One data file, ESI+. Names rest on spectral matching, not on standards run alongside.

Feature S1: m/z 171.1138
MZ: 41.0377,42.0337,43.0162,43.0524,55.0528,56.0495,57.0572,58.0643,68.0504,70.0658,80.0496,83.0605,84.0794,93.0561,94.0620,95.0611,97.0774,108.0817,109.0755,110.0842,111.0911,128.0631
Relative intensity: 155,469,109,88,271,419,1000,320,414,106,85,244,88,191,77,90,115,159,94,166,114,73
annotation: C3H5+,C2H4N+,-,-,-,C3H6N+,-,C3H8N+,-,C4H8N+,C5H6N+ (C3H9NO2 lost),C4H7N2+ (C4H8O2 lost),-,C6H7N+•,-,C5H7N2+ (C3H8O2 lost),-,-,C6H9N2+ (C2H6O2 lost),-,C6H11N2+ (C2H4O2 lost),-
-> Ion formula C8H15N2O2+; adduct and structure open. Estimated probability 0.99. RT 177 s.

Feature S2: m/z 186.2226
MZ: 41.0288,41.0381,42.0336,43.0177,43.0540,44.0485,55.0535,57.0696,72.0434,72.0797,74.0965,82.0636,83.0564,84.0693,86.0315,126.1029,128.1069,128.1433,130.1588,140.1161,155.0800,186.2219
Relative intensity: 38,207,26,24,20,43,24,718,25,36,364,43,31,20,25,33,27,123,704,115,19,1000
annotation: -,C3H5+,-,-,-,C2H6N+,-,C4H9+,-,C4H10N+,C4H12N+,-,-,-,-,-,-,C8H18N+ (C4H10 lost),C8H20N+ (C4H8 lost),-,-,C12H28N+ precursor
-> Ion formula C12H28N+; adduct and structure open. Estimated probability 1.00. RT 178 s.

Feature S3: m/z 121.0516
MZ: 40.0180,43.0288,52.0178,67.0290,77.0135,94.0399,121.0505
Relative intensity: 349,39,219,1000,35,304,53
annotation: C2H2N+ (C3H3N3 lost),-,C3H2N+ (C2H3N3 lost),C3H3N2+ (C2H2N2 lost),-,C4H4N3+ (HCN lost),C5H5N4+ precursor
-> Purine, C5H4N4, [M+H]+, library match (level 2). SMILES c1ncc2nc[nH]c2n1. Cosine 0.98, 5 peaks. RT 187 s.

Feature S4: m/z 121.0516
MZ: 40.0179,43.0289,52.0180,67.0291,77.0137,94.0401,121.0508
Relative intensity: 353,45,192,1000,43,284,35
annotation: C2H2N+ (C3H3N3 lost),-,C3H2N+ (C2H3N3 lost),C3H3N2+ (C2H2N2 lost),-,C4H4N3+ (HCN lost),C5H5N4+ precursor
-> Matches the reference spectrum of Purine. Formula C5H4N4, ion [M+H]+, structure c1ncc2nc[nH]c2n1. No standard was run, so an isomer is possible. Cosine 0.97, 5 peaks. RT 190 s.

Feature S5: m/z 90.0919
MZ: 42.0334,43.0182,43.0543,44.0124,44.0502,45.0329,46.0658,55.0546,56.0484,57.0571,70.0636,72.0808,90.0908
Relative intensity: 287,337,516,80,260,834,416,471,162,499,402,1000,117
annotation: C2H4N+ (C2H8O lost),C2H3O+ (C2H9N lost),C3H7+ (CH5NO lost),-,C2H6N+ (C2H6O lost),C2H5O+ (C2H7N lost),C2H8N+ (C2H4O lost),C4H7+ (H2O + NH3 lost),C3H6N+ (CH6O lost),-,-,C4H10N+ (H2O lost),C4H12NO+ precursor
-> Ion formula C4H12NO+; adduct and structure open. Possibly formed in the source. Estimated probability 1.00. RT 191 s.

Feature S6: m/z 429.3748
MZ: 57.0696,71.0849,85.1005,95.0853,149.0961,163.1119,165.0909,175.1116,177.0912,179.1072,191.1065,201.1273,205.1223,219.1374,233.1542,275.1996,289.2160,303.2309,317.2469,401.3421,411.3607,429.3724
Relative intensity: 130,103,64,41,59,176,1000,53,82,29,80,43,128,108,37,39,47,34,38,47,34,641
annotation: C4H9+,C5H11+,C6H13+,C7H11+,C10H13O+,C11H15O+,C10H13O2+,C12H15O+,C11H13O2+,-,C12H15O2+,C14H17O+,C13H17O2+,C14H19O2+,-,-,C19H29O2+,-,-,-,-,C29H49O2+ precursor
-> Ion formula C29H49O2+; adduct and structure open. Estimated probability 0.99. RT 197 s.

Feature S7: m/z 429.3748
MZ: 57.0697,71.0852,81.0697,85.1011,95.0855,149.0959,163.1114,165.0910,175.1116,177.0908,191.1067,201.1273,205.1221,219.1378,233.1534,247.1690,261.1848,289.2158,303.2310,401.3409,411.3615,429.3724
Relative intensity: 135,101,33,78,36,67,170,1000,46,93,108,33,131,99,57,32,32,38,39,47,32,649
annotation: C4H9+,C5H11+,-,C6H13+,-,C10H13O+,C11H15O+,C10H13O2+,C12H15O+,C11H13O2+,C12H15O2+,-,C13H17O2+,C14H19O2+,C15H21O2+,-,-,-,-,C27H45O2+ (C2H4 lost),-,C29H49O2+ precursor
-> Ion formula C29H49O2+; adduct and structure open. Estimated probability 0.99. RT 200 s.

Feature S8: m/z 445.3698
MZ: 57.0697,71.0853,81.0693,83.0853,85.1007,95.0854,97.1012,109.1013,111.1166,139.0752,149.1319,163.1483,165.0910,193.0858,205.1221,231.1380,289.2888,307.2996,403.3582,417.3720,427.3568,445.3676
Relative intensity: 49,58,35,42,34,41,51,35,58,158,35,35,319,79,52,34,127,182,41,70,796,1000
annotation: C4H9+,C5H11+,C6H9+,C6H11+,C6H13+,C7H11+,C7H13+,C8H13+,C8H15+,C8H11O2+,C11H17+,C12H19+,C10H13O2+,C11H13O3+,C13H17O2+,C15H19O2+,C21H37+,C21H39O+,-,C28H49O2+ (CO lost),C29H47O2+ (H2O lost),C29H49O3+ precursor
-> Ion formula C29H49O3+; adduct and structure open. Estimated probability 0.98. RT 201 s.

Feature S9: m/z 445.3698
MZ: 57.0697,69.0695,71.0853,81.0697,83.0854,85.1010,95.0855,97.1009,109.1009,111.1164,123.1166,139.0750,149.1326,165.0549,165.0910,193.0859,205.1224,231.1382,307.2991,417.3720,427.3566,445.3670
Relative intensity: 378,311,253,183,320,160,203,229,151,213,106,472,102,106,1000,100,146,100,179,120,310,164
annotation: C4H9+,C5H9+,C5H11+,C6H9+,C6H11+,C6H13+,C7H11+,C7H13+,C8H13+,C8H15+,C9H15+,C8H11O2+,C11H17+,C9H9O3+,C10H13O2+,C11H13O3+,C13H17O2+,C15H19O2+,C21H39O+,C28H49O2+ (CO lost),C29H47O2+ (H2O lost),C29H49O3+ precursor
-> Ion formula C29H49O3+; adduct and structure open. Estimated probability 0.98. RT 201 s.

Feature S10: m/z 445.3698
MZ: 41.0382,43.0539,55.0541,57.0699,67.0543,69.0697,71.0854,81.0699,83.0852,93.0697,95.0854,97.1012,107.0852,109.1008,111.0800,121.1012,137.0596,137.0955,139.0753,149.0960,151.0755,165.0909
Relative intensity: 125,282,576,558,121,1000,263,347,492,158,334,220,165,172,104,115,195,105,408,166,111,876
annotation: C3H5+,C3H7+,C4H7+,C4H9+,C5H7+,C5H9+,C5H11+,C6H9+,C6H11+,C7H9+,C7H11+,C7H13+,C8H11+,C8H13+,C7H11O+,C9H13+,C8H9O2+,C9H13O+,C8H11O2+,C10H13O+,C9H11O2+,C10H13O2+
-> Ion formula C29H49O3+; adduct and structure open. Estimated probability 0.98. RT 202 s.
Ranked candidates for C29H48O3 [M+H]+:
CC(=CC(=O)c1c(C)c(O)c(C)c(C)c1O)CCCC(C)CCCC(C)CCCC(C)C (0.06)
CC(=CCC1=C(C)C(=O)C2(C)OC2(C)C1=O)CCCC(C)CCCC(C)CCCC(C)C (0.03)
Cc1c(C)c2c(c(C=O)c1O)CCC(C)(CCCC(C)CCCC(C)CCCC(C)C)O2 (0.03)
Cc1cc2c(c(C)c1O)C(=O)CC(C)(CCCC(C)CCCC(C)CCCCC(C)C)O2 (in silico) (0.03)
not listed (0.85)

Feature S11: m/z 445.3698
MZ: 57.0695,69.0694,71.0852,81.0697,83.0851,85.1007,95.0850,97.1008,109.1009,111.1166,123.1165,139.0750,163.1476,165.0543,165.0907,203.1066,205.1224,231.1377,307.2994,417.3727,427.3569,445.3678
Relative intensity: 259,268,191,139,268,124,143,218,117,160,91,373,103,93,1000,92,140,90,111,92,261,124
annotation: C4H9+,C5H9+,C5H11+,C6H9+,C6H11+,C6H13+,C7H11+,C7H13+,C8H13+,C8H15+,C9H15+,C8H11O2+,C12H19+,C9H9O3+,C10H13O2+,C13H15O2+,C13H17O2+,C15H19O2+,C21H39O+,C28H49O2+ (CO lost),C29H47O2+ (H2O lost),C29H49O3+ precursor
-> Ion formula C29H49O3+; adduct and structure open. Estimated probability 0.98. RT 203 s.

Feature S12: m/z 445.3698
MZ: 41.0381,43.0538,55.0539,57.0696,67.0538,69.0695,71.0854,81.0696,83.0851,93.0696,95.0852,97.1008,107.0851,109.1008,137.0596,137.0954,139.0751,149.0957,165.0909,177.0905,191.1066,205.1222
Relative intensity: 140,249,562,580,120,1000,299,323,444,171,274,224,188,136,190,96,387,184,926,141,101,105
annotation: C3H5+,C3H7+,C4H7+,C4H9+,C5H7+,C5H9+,C5H11+,C6H9+,C6H11+,C7H9+,C7H11+,C7H13+,C8H11+,C8H13+,C8H9O2+,C9H13O+,C8H11O2+,C10H13O+,C10H13O2+,C11H13O2+,C12H15O2+,C13H17O2+
-> Ion formula C29H49O3+; adduct and structure open. Estimated probability 0.98. RT 204 s.

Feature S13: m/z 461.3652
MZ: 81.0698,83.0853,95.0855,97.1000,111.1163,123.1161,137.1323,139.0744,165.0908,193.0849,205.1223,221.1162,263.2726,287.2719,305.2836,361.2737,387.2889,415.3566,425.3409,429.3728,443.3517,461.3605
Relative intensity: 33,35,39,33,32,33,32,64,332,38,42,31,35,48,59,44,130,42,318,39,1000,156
annotation: -,-,-,-,-,-,-,C8H11O2+,C10H13O2+,-,C13H17O2+,-,-,C21H35+,C21H37O+,C23H37O3+,C25H39O3+ (C4H10O lost),C28H47O2+ (CH2O2 lost),C29H45O2+ (2 H2O lost),-,C29H47O3+ (H2O lost),C29H49O4+ precursor
-> Ion formula C29H49O4+; adduct and structure open. Estimated probability 1.00. RT 208 s.

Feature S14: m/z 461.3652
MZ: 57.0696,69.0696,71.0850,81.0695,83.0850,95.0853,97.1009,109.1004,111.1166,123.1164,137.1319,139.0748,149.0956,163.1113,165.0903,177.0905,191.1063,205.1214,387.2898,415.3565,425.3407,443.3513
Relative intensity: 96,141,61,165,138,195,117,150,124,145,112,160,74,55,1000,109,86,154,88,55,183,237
annotation: C4H9+,C5H9+,C5H11+,C6H9+,C6H11+,C7H11+,C7H13+,C8H13+,C8H15+,C9H15+,C10H17+,C8H11O2+,C10H13O+,C11H15O+,C10H13O2+,C11H13O2+,C12H15O2+,C13H17O2+,C25H39O3+ (C4H10O lost),C28H47O2+ (CH2O2 lost),C29H45O2+ (2 H2O lost),C29H47O3+ (H2O lost)
-> Ion formula C29H49O4+; adduct and structure open. Estimated probability 1.00. RT 208 s.

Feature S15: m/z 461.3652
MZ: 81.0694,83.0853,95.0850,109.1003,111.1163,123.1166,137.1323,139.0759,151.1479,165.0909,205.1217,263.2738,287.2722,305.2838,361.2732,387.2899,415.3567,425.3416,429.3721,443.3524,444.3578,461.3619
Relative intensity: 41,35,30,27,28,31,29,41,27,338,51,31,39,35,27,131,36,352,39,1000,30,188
annotation: C6H9+,-,-,-,-,-,-,C8H11O2+,-,C10H13O2+,C13H17O2+,-,-,-,-,C25H39O3+ (C4H10O lost),-,C29H45O2+ (2 H2O lost),-,C29H47O3+ (H2O lost),-,C29H49O4+ precursor
-> Ion formula C29H49O4+; adduct and structure open. Estimated probability 1.00. RT 211 s.

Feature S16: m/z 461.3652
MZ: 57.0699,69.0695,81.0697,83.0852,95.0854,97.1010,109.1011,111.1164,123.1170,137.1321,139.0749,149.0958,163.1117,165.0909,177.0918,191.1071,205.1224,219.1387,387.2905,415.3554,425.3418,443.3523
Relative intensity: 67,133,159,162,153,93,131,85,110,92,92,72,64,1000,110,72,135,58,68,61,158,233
annotation: C4H9+,C5H9+,C6H9+,C6H11+,C7H11+,C7H13+,C8H13+,C8H15+,C9H15+,C10H17+,C8H11O2+,C10H13O+,C11H15O+,C10H13O2+,-,C12H15O2+,C13H17O2+,-,-,C28H47O2+ (CH2O2 lost),C29H45O2+ (2 H2O lost),C29H47O3+ (H2O lost)
-> Ion formula C29H49O4+; adduct and structure open. Class: Prenol lipids. Estimated probability 1.00. RT 212 s.

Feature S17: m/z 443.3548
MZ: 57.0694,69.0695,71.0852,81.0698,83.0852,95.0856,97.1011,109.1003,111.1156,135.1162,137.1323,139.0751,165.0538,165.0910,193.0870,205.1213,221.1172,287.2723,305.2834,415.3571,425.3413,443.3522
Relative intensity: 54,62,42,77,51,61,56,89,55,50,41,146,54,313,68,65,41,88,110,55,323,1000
annotation: C4H9+,C5H9+,C5H11+,C6H9+,C6H11+,C7H11+,C7H13+,C8H13+,C8H15+,C10H15+,C10H17+,C8H11O2+,C9H9O3+,C10H13O2+,-,C13H17O2+,C13H17O3+,C21H35+,C21H37O+,C28H47O2+ (CO lost),C29H45O2+ (H2O lost),C29H47O3+ precursor
-> Ion formula C29H47O3+; adduct and structure open. Estimated probability 0.98. RT 213 s.

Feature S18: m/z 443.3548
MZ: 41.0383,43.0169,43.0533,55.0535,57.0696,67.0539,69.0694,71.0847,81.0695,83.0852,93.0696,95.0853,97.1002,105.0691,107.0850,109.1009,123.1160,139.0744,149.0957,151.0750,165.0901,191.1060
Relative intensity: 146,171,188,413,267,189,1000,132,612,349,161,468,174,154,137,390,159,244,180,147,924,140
annotation: C3H5+,C2H3O+,C3H7+,C4H7+,C4H9+,C5H7+,C5H9+,C5H11+,C6H9+,C6H11+,C7H9+,C7H11+,C7H13+,C8H9+,C8H11+,C8H13+,C9H15+,C8H11O2+,C10H13O+,C9H11O2+,C10H13O2+,C12H15O2+
-> Ion formula C29H47O3+; adduct and structure open. Estimated probability 1.00. May be an in-source fragment of S15. RT 214 s.

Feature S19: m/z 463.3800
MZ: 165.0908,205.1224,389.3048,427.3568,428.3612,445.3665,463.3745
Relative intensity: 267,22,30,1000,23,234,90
annotation: C10H13O2+,-,-,C29H47O2+ (2 H2O lost),-,C29H49O3+ (H2O lost),C29H51O4+ precursor
-> Ion formula C29H51O4+; adduct and structure open. Estimated probability 0.99. RT 214 s.

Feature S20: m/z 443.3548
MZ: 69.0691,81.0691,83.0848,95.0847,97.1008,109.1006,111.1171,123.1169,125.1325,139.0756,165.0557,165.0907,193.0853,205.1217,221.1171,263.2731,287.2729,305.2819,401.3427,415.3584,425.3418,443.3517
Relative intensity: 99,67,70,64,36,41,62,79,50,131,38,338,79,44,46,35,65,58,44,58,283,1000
annotation: C5H9+,C6H9+,C6H11+,C7H11+,C7H13+,C8H13+,C8H15+,C9H15+,C9H17+,C8H11O2+,-,C10H13O2+,C11H13O3+,C13H17O2+,C13H17O3+,C19H35+,C21H35+,C21H37O+,-,-,C29H45O2+ (H2O lost),C29H47O3+ precursor
-> Ion formula C29H47O3+; adduct and structure open. Estimated probability 0.98. RT 216 s.

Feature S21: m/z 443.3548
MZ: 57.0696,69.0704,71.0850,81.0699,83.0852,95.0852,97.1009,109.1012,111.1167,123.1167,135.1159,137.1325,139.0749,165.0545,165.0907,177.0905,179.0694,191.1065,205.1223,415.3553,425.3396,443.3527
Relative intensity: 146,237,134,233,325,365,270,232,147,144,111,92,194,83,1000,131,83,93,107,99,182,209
annotation: C4H9+,C5H9+,C5H11+,C6H9+,C6H11+,C7H11+,C7H13+,C8H13+,C8H15+,C9H15+,C10H15+,C10H17+,C8H11O2+,C9H9O3+,C10H13O2+,C11H13O2+,C10H11O3+,C12H15O2+,C13H17O2+,C28H47O2+ (CO lost),C29H45O2+ (H2O lost),C29H47O3+ precursor
-> Ion formula C29H47O3+; adduct and structure open. Estimated probability 0.98. RT 217 s.

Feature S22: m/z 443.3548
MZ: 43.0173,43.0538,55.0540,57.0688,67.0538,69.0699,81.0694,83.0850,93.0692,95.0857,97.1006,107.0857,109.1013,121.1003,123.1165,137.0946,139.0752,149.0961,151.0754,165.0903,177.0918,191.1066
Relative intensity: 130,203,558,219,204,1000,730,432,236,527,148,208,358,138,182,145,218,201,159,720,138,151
annotation: C2H3O+,C3H7+,C4H7+,C4H9+,C5H7+,C5H9+,C6H9+,C6H11+,C7H9+,C7H11+,C7H13+,C8H11+,C8H13+,C9H13+,C9H15+,-,C8H11O2+,C10H13O+,C9H11O2+,C10H13O2+,-,C12H15O2+
-> Ion formula C29H47O3+; adduct and structure open. Estimated probability 1.00. RT 217 s.

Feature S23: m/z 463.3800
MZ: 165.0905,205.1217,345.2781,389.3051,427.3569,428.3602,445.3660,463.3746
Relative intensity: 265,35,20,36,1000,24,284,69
annotation: C10H13O2+,-,-,-,C29H47O2+ (2 H2O lost),-,C29H49O3+ (H2O lost),C29H51O4+ precursor
-> Ion formula C29H51O4+; adduct and structure open. Class: Prenol lipids. Estimated probability 0.99. RT 218 s.

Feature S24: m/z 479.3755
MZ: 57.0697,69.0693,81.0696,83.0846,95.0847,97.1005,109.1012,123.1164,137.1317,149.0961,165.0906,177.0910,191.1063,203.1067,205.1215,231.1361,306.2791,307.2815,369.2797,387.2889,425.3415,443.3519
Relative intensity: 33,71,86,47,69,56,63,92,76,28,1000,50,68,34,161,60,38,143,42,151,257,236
annotation: -,C5H9+,C6H9+,C6H11+,C7H11+,C7H13+,C8H13+,C9H15+,C10H17+,-,C10H13O2+,C11H13O2+,C12H15O2+,-,C13H17O2+,-,-,-,-,-,C29H45O2+ (3 H2O lost),C29H47O3+ (2 H2O lost)
-> Ion C29H51O5+, likely [M+H]+ of C29H50O5; structure open. Estimated probability 0.94. RT 220 s.
Ranked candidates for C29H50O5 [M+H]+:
Cc1c(C)c2c(c(C)c1O)CCC(C)(CCCC(C)CCCC(C)(O)CCC(O)C(C)(C)O)O2 (0.29)
Cc1c(C)c2c(c(C)c1O)CCC(C)(CCCC(CO)CCCC(CO)CCCC(C)CO)O2 (0.07)
CCC(O)C(O)CCC(C)(O)CCCC(C)CCCC1(C)CCc2c(C)c(O)c(C)c(C)c2O1 (0.06)
not listed (0.58)

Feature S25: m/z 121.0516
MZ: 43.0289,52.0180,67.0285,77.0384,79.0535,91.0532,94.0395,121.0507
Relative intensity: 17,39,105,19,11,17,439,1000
annotation: -,C3H2N+ (C2H3N3 lost),C3H3N2+ (C2H2N2 lost),-,-,-,C4H4N3+ (HCN lost),C5H5N4+ precursor
-> [M+H]+, C5H4N4, c1ncnc2[nH]cnc12, Purine [level 2]. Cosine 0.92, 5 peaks. RT 222 s.

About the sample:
Species: Mus musculus
MS platform: Agilent 6545 series quadrupole
Run details: material: feces; time: day 9; strain: C57BL/6; mouse group: C
Study: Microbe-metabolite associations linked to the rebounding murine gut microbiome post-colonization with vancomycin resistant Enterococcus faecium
